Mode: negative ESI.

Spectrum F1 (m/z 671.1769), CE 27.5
[59.0125/95 | 61.9871/147 | 71.0125/61 | 109.0284/545 | 109.0647/49 | 150.0675/56 | 163.1118/56 | 167.0339/44 | 175.0393/155 C10H7O3- | 207.1020/174 C12H15O3- | 209.1176/372 C12H17O3- | 225.1128/136 C12H17O4- | 227.1286/61 C12H19O4- | 339.0652/142 | 340.0735/184 C22H12O4-• | 367.0611/433 | 368.0670/59 | 399.0873/1000 C24H15O6- | 400.0912/145 | 509.1242/622 C30H21O8- | 510.1258/109 | 653.3187/60]
Assignment: The ion is C36H31O13-. Estimated probability 0.98.

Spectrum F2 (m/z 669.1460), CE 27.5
[107.0126/34 | 121.0283/24 | 151.0027/123 | 163.0025/24 | 178.9979/59 | 227.0342/45 | 243.0296/124 C13H7O5- | 254.0225/26 | 255.0298/286 | 256.0335/32 | 271.0248/631 | 272.0292/69 | 299.0199/34 | 300.0274/1000 C15H8O7-• | 301.0346/485 | 302.0399/28 | 315.0511/47 C16H11O7- | 373.2597/27 | 463.0882/486 C21H19O12- | 464.0916/55 | 477.1045/48 C22H21O12- | 669.1461/556 precursor]
Assignment: Ion C32H29O16-, likely [M-H]- of C32H30O16; structure open. Likely class: Flavonoids. Estimated probability 1.00.
Candidates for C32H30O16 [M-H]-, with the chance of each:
- 0.49 COc1cc(C=CC(=O)OCC2OC(Oc3c(-c4ccc(O)c(O)c4)oc4cc(O)cc(O)c4c3=O)C(O)C(O)C2O)cc(OC)c1O
- 0.04 COc1cc(C=CC(=O)OC2C(Oc3c(-c4ccc(O)c(O)c4)oc4cc(O)cc(O)c4c3=O)OC(CO)C(O)C2O)cc(OC)c1O
- 0.47 none of these

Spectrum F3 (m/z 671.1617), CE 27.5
[173.0235/63 | 264.0422/33 | 273.0555/72 | 277.0505/39 | 285.0559/32 | 301.0503/120 | 302.0569/56 | 303.0656/38 | 317.0452/49 | 318.0529/43 | 319.0608/84 C19H11O5- | 329.0453/421 | 330.0503/68 | 345.0401/135 | 346.0477/322 | 347.0556/1000 C20H11O6- | 348.0592/99 | 389.0667/33 | 508.1011/136 C26H20O11-• | 509.1083/338 C26H21O11- | 510.1122/39 | 671.1613/328 precursor]
Assignment: Ion C32H31O16-, likely [M-H]- of C32H32O16; structure open. Estimated probability 0.96.

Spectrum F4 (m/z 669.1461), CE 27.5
[65.0019/20 | 107.0127/35 | 108.0208/22 | 151.0027/122 | 163.0026/27 | 178.9978/56 | 226.0265/24 | 227.0343/34 | 243.0294/156 C13H7O5- | 254.0225/26 | 255.0296/347 | 256.0334/30 | 271.0246/764 | 272.0294/78 | 299.0199/46 | 300.0272/1000 C15H8O7-• | 301.0344/342 | 315.0513/53 C16H11O7- | 463.0880/465 C21H19O12- | 464.0911/55 | 477.1026/39 | 669.1458/394 precursor]
Assignment: Ion C32H29O16-, likely [M-H]- of C32H30O16; structure open. Likely class: Flavonoids. Estimated probability 1.00.
Candidates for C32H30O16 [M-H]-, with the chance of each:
- 0.49 COc1cc(C=CC(=O)OCC2OC(Oc3c(-c4ccc(O)c(O)c4)oc4cc(O)cc(O)c4c3=O)C(O)C(O)C2O)cc(OC)c1O
- 0.04 COc1cc(C=CC(=O)OC2C(Oc3c(-c4ccc(O)c(O)c4)oc4cc(O)cc(O)c4c3=O)OC(CO)C(O)C2O)cc(OC)c1O
- 0.47 none of these

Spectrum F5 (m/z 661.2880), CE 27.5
[94.0286/287 | 120.0808/228 | 136.0757/1000 C6H8N4-• | 138.0550/141 C5H6N4O-• | 223.0867/80 | 237.1027/67 C15H13N2O- | 239.1184/63 C15H15N2O- | 264.0898/64 | 279.1135/247 C17H15N2O2- | 291.1138/58 C18H15N2O2- | 386.1875/89 C24H24N3O2- | 428.1972/98 C26H26N3O3- | 472.1870/119 C27H26N3O5- | 473.1948/122 C24H29N2O8- | 504.2136/179 C28H30N3O6- | 567.2600/66 C32H39O9- | 569.2392/78 | 585.2725/76 C33H37N4O6- | 611.2509/196 C34H35N4O7- | 629.2611/822 C34H37N4O8- | 630.2629/156 | 661.2786/152]
Assignment: Ion C35H41N4O9-, likely [M-H]- of C35H42N4O9; structure open. Likely class: Tetrapyrroles and derivatives. Estimated probability 0.99.
Candidates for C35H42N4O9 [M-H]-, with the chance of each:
- 0.18 CCc1c(Cc2[nH]c3c(c2C)C(=O)C(C(=O)OC)C3c2[nH]c(CC3NC(=O)C(C(O)CO)=C3C)c(C)c2CCC(=O)O)[nH]c(C=O)c1C (in silico)
- 0.82 none of these

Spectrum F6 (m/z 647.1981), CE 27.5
[59.0124/30 | 71.0125/25 | 96.9588/38 | 107.0127/31 | 125.0232/38 | 151.0025/130 | 178.9980/59 | 226.0262/28 | 227.0340/31 | 243.0289/98 | 254.0211/37 | 255.0297/280 | 271.0246/603 | 272.0294/55 | 275.0192/30 | 300.0273/1000 C15H8O7-• | 300.9987/88 | 301.0338/454 | 302.0373/32 | 463.0885/375 C21H19O12- | 464.0903/34 | 647.1974/700 precursor]
Assignment: Ion C31H35O15-, likely [M-H]- of C31H36O15; structure open. Likely class: Flavonoids. Estimated probability 0.99.

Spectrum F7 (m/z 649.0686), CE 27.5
[111.0076/63 | 125.0236/50 | 139.0029/53 | 161.0233/51 | 166.9977/77 | 201.0181/39 | 229.0126/47 | 245.0091/43 | 257.0087/46 | 275.0202/230 C13H7O7- | 298.9845/40 | 300.9988/722 | 302.0028/90 | 315.9862/46 | 316.9936/1000 | 317.9967/94 | 326.0791/42 | 463.0528/85 C20H15O13- | 481.0623/491 C20H17O14- | 482.0655/78 | 613.0442/74 | 649.0678/85 precursor]
Assignment: Ion C27H21O19-, likely [M-H]- of C27H22O19; structure open. Likely class: Tannins. Estimated probability 0.98.

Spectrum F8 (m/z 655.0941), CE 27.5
[59.0125/41 | 71.0124/39 | 121.0285/43 | 125.0235/41 | 202.9981/33 | 214.0262/35 | 243.0305/36 | 269.0089/414 | 270.0143/45 | 282.0168/40 | 285.0400/36 | 329.0299/40 C16H9O8- | 345.0396/41 | 353.0298/46 | 363.0509/73 C20H11O7- | 373.0348/91 | 391.0461/89 C21H11O8- | 419.0407/645 | 420.0449/107 | 479.0617/1000 C24H15O11- | 480.0643/129 | 655.0896/82 precursor]
Assignment: Ion C30H23O17-, likely [M-H]- of C30H24O17; structure open. Estimated probability 0.98.

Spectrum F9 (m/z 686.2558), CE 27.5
[59.0125/128 | 71.0125/88 | 85.0283/22 | 89.0232/66 | 101.0232/63 | 113.0234/32 C3H3N3O2-• | 119.0337/26 | 122.0600/27 | 132.0445/25 | 134.0601/114 | 152.0713/26 C8H10NO2- | 190.0502/46 C10H8NO3- | 239.1188/66 C15H15N2O- | 241.0982/22 C14H13N2O2- | 253.0621/21 C14H9N2O3- | 267.0768/25 | 283.1089/175 C16H15N2O3- | 295.1086/75 C17H15N2O3- | 335.0555/24 C17H9N3O5-• | 610.2441/24 | 654.2299/90 C32H36N3O12- | 686.2557/1000 precursor]
Assignment: Ion C33H40N3O13-, likely [M-H]- of C33H41N3O13; structure open. Estimated probability 0.95.

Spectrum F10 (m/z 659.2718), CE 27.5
[59.0125/242 | 61.9870/131 | 71.0125/111 | 80.0493/134 | 136.0758/690 C6H8N4-• | 150.0552/101 C6H6N4O-• | 201.1008/165 | 209.1173/119 C10H15N3O2-• | 229.0984/206 C13H13N2O2- | 229.1337/189 | 239.1184/101 C15H15N2O- | 301.1194/207 C16H17N2O4- | 319.1298/945 C16H19N2O5- | 320.1336/99 | 374.1519/95 C22H20N3O3- | 392.1605/106 C19H24N2O7-• | 541.2458/226 | 565.2466/94 C33H33N4O5- | 583.2562/807 C33H35N4O6- | 584.2599/162 | 627.2457/1000 C34H35N4O8- | 628.2482/226]
Assignment: The ion is C35H39N4O9-. Likely class: Tetrapyrroles and derivatives. Estimated probability 1.00.

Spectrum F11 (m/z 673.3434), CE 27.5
[59.0125/161 | 61.9870/169 | 71.0125/434 | 78.9578/515 | 101.0231/124 | 109.0648/109 | 152.9948/285 | 163.1118/105 | 171.1019/119 C9H15O3- | 183.1380/91 | 199.1334/261 C11H19O3- | 201.1128/96 C10H17O4- | 207.1020/304 C12H15O3- | 209.1177/976 C12H17O3- | 210.1211/88 | 211.1334/1000 C12H19O3- | 225.1127/229 C12H17O4- | 227.1283/777 C12H19O4- | 253.0926/152 C9H17O8- | 463.2185/126 C21H35O11- | 655.3333/149 C33H51O13- | 673.3391/451 precursor]
Assignment: The ion is C33H53O14-. Estimated probability 0.93.

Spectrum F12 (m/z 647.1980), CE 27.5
[107.0129/25 | 108.0206/22 | 109.0285/20 | 148.0153/20 | 151.0027/118 | 163.0027/31 | 178.9977/53 | 227.0345/28 | 243.0295/127 C13H7O5- | 254.0222/26 | 255.0295/294 | 271.0247/648 | 272.0296/53 | 300.0273/1000 C15H8O7-• | 300.9993/36 | 301.0342/440 | 302.0379/30 | 463.0882/367 C21H19O12- | 464.0903/39 | 647.1981/723 precursor]
Assignment: Ion C31H35O15-, likely [M-H]- of C31H36O15; structure open. Likely class: Flavonoids. Estimated probability 0.99.

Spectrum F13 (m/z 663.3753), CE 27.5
[59.0125/48 | 61.9870/113 | 71.0125/39 | 89.0230/18 | 101.0231/15 | 119.0490/17 | 175.0391/23 | 209.1174/38 | 347.0561/15 C20H11O6- | 355.2645/21 C24H35O2- | 423.2903/259 C28H39O3- | 424.2935/52 | 439.3213/52 C29H43O3- | 457.3319/146 C29H45O4- | 458.1030/83 | 458.3364/22 | 483.3108/15 C30H43O5- | 501.3220/205 C30H45O6- | 502.3271/31 | 601.3741/30 C35H53O8- | 620.1580/65 | 663.3748/1000 precursor]
Assignment: The ion is C36H55O11-. Estimated probability 1.00.

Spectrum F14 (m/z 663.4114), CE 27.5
[59.0125/338 | 61.9870/24 | 471.3474/1000 C30H47O4- | 472.3511/155]
Assignment: The ion is C37H59O10-. Likely class: Prenol lipids. Estimated probability 0.99.

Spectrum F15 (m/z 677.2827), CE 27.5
[94.0286/381 | 120.0808/273 | 122.0601/401 C5H6N4-• | 138.0551/173 C5H6N4O-• | 152.0708/804 C6H8N4O-• | 237.1028/116 C15H13N2O- | 239.1187/97 C15H15N2O- | 264.0902/99 | 279.1137/306 C17H15N2O2- | 402.1828/100 C24H24N3O3- | 488.1826/148 C27H26N3O6- | 489.1901/146 C27H27N3O6-• | 520.2084/257 C28H30N3O7- | 541.2460/122 | 583.2564/109 | 585.2351/287 C32H33N4O7- | 617.2609/305 C33H37N4O8- | 627.2451/258 C34H35N4O8- | 645.2563/1000 C34H37N4O9- | 646.2596/230 | 659.2716/145 C35H39N4O9- | 677.2828/311 precursor]
Assignment: The ion is C35H41N4O10-. Likely class: Tetrapyrroles and derivatives. Estimated probability 0.97.

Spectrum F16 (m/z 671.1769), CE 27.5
[59.0125/95 | 61.9871/147 | 71.0125/61 | 109.0284/545 | 109.0647/49 | 150.0675/56 | 163.1118/56 | 167.0339/44 | 175.0393/155 C10H7O3- | 207.1020/174 C12H15O3- | 209.1176/372 C12H17O3- | 225.1128/136 C12H17O4- | 227.1286/61 C12H19O4- | 339.0652/142 | 340.0735/184 C22H12O4-• | 367.0611/433 | 368.0670/59 | 399.0873/1000 C24H15O6- | 400.0912/145 | 509.1242/622 C30H21O8- | 510.1258/109 | 653.3187/60]
Assignment: The ion is C36H31O13-. Estimated probability 0.98.

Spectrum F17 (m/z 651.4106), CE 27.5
[59.0125/59 | 61.9870/27 | 471.3477/1000 C30H47O4- | 472.3512/174]
Assignment: The ion is C36H59O10-. Estimated probability 0.96.

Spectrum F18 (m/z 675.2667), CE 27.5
[59.0125/111 | 80.0492/87 | 122.0600/331 C5H6N4-• | 135.0290/97 | 150.0550/136 C6H6N4O-• | 152.0708/457 C6H8N4O-• | 201.1028/182 C12H13N2O- | 213.1027/103 C13H13N2O- | 229.0977/195 C13H13N2O2- | 229.1338/85 | 239.1186/103 C15H15N2O- | 245.1290/120 C14H17N2O2- | 301.1192/228 C16H17N2O4- | 319.1298/861 C16H19N2O5- | 374.1500/119 | 392.1615/122 C22H22N3O4- | 557.2399/205 | 599.2511/806 C33H35N4O7- | 600.2531/145 | 643.2405/1000 C34H35N4O9- | 644.2432/190 | 675.2662/359 precursor]
Assignment: Ion C35H39N4O10-, likely [M-H]- of C35H40N4O10; structure open. Likely class: Tetrapyrroles and derivatives. Estimated probability 0.98.
Candidates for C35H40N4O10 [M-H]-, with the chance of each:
- 0.18 Ep-PxB-3, COC(=O)C1C(=O)c2c([nH]c(Cc3[nH]c(C=O)c(C)c3CCO)c2C)C1c1[nH]c(C=C2NC(=O)C(C(O)CO)=C2C)c(C)c1CCC(=O)O (in silico)
- 0.82 none of these

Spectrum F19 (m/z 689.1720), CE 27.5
[85.0282/70 | 161.0237/87 C9H5O3- | 191.0554/394 C7H11O6- | 265.0506/65 C16H9O4- | 276.0424/55 | 289.0499/68 | 290.0580/136 C18H10O4-• | 291.0662/567 C18H11O4- | 292.0694/66 | 293.0454/1000 C17H9O5- | 294.0495/131 | 307.0598/100 | 308.0689/259 C18H12O5-• | 309.0760/176 | 317.0450/170 | 335.0555/387 C19H11O6- | 353.0658/124 | 509.1081/123 C26H21O11- | 515.1188/56 C25H23O12- | 526.1113/114 C26H22O12-• | 527.1186/296 C26H23O12- | 689.1707/143 precursor]
Assignment: Ion C32H33O17-, likely [M-H]- of C32H34O17; structure open. Estimated probability 0.99.

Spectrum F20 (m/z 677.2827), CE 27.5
[94.0287/404 | 120.0809/131 | 122.0601/437 C5H6N4-• | 138.0552/173 C5H6N4O-• | 152.0708/1000 C6H8N4O-• | 179.0339/108 C7H5N3O3-• | 223.0872/126 C14H11N2O- | 237.1032/165 C15H13N2O- | 239.1186/175 C15H15N2O- | 251.1194/101 C16H15N2O- | 279.1139/269 C17H15N2O2- | 402.1825/270 C24H24N3O3- | 444.1924/138 C26H26N3O4- | 448.1873/302 C25H26N3O5- | 488.1823/95 C27H26N3O6- | 520.2083/173 C28H30N3O7- | 585.2354/125 C32H33N4O7- | 617.2615/425 C33H37N4O8- | 627.2453/105 C34H35N4O8- | 645.2587/177 C34H37N4O9- | 659.2709/205 | 677.2838/482 precursor]
Assignment: The ion is C35H41N4O10-. Likely class: Tetrapyrroles and derivatives. Estimated probability 0.97.

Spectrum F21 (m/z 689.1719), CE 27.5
[85.0282/99 | 175.0391/88 | 191.0554/415 C7H11O6- | 265.0508/84 C16H9O4- | 290.0584/152 C18H10O4-• | 291.0661/691 C18H11O4- | 292.0694/86 | 293.0454/1000 C17H9O5- | 294.0490/99 | 308.0687/233 C18H12O5-• | 309.0763/321 C18H13O5- | 317.0455/159 | 335.0558/717 C19H11O6- | 336.0601/100 | 353.0658/224 | 471.1287/135 | 509.1080/257 C26H21O11- | 515.1218/83 | 526.1123/192 C26H22O12-• | 527.1188/575 C26H23O12- | 528.1221/87 | 689.1711/379 precursor]
Assignment: Ion C32H33O17-, likely [M-H]- of C32H34O17; structure open. Estimated probability 0.99.

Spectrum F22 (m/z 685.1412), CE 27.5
[124.0153/35 | 135.0440/38 | 137.0232/26 | 145.0286/29 | 151.0028/70 | 164.0107/28 | 175.0387/29 | 178.9977/75 | 214.0264/75 | 242.0215/52 | 243.0291/38 | 259.0243/63 C13H7O6- | 270.0169/72 | 271.0246/431 | 272.0287/32 | 287.0197/267 | 288.0243/40 | 316.0222/1000 C15H8O8-• | 317.0283/188 | 479.0826/236 C21H19O13- | 480.0855/28 | 685.1405/421 precursor]
Assignment: Ion C32H29O17-, likely [M-H]- of C32H30O17; structure open. Likely class: Flavonoids. Estimated probability 0.90.

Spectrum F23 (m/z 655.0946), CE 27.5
[71.0125/32 | 121.0285/46 | 125.0234/32 | 151.0029/50 | 243.0298/32 | 269.0090/326 | 270.0136/38 | 282.0167/41 | 285.0400/34 | 300.0279/34 | 301.0347/129 | 345.0407/47 | 353.0298/62 | 363.0506/72 C20H11O7- | 373.0350/92 | 391.0458/87 C21H11O8- | 419.0406/605 | 420.0455/110 | 435.0713/32 | 479.0618/1000 C24H15O11- | 480.0655/145 | 655.1017/98 precursor]
Assignment: Ion C30H23O17-, likely [M-H]- of C30H24O17; structure open. Estimated probability 0.98.

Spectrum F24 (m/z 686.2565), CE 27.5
[59.0125/172 | 71.0125/116 | 85.0281/30 | 89.0232/93 | 101.0232/82 | 106.0649/26 | 113.0232/37 C3H3N3O2-• | 122.0601/28 | 134.0601/135 | 135.0443/43 C6H5N3O-• | 152.0706/30 | 179.0343/41 C9H7O4- | 190.0502/35 C10H8NO3- | 191.0554/72 C7H11O6- | 239.1185/72 C15H15N2O- | 267.0771/26 C15H11N2O3- | 283.1087/224 C16H15N2O3- | 295.1087/85 C17H15N2O3- | 335.0554/30 C17H9N3O5-• | 353.0875/48 C16H17O9- | 654.2320/63 C32H36N3O12- | 686.2561/1000 precursor]
Assignment: Ion C33H40N3O13-, likely [M-H]- of C33H41N3O13; structure open. Estimated probability 0.93.

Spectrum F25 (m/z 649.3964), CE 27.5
[487.3424/1000 C30H47O5- | 488.3459/158]
Assignment: Ion C36H57O10-, likely [M-H]- of C36H58O10; structure open. Likely class: Prenol lipids. Estimated probability 0.99.
Candidates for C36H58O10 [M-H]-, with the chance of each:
- 0.13 Pedunculoside, CC1CCC2(C(=O)OC3OC(CO)C(O)C(O)C3O)CCC3(C)C(=CCC4C5(C)CCC(O)C(C)(CO)C5CCC43C)C2C1(C)O
- 0.06 Rosamultin, CC1CCC2(C(=O)OC3OC(CO)C(O)C(O)C3O)CCC3(C)C(=CCC4C5(C)CC(O)C(O)C(C)(C)C5CCC43C)C2C1(C)O
- 0.81 none of these

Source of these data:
Source given for the study: Carya illinoinensis
MS platform: Q Exactive
Dataset: Reference metabolome of Carya illinoinensis, several tissues, redundant spectra removed
